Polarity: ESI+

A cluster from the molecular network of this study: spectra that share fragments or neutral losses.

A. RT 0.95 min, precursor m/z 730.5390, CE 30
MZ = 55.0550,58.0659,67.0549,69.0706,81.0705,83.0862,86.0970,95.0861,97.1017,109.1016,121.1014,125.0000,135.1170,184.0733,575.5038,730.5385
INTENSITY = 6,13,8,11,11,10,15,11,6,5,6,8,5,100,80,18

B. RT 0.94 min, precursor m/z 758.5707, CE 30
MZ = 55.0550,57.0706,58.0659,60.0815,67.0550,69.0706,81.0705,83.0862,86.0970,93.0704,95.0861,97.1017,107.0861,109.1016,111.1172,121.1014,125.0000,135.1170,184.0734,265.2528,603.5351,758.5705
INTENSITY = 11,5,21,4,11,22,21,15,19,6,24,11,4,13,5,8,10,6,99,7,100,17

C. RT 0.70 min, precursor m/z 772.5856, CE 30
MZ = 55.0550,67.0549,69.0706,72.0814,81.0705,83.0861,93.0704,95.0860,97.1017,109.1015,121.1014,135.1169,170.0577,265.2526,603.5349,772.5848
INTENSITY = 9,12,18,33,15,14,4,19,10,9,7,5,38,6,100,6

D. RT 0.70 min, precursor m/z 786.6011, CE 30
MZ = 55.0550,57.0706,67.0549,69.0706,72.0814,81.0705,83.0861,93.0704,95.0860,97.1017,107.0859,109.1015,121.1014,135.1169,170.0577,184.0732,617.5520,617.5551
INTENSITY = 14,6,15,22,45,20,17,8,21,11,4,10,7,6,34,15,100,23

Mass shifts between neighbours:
B = A +C2H4 (28.0317)
C = B +CH2 (14.0149)
D = C +CH2 (14.0155)

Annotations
B: phosphatidylcholine; PC 34:2; C42H80NO8P; [M+H]+.
A: [M+H]+ of PC 32:2, C40H76NO8P (rule-based lipid annotation).
C: Ion C43H83NO8P+, likely [M+H]+ of C43H82NO8P; structure open.
D: Fragments: 617.5520 C40H73O4+, 72.0814 C4H10N+. Composition C44H85NO8P+; not identified further. Estimated probability 1.00.
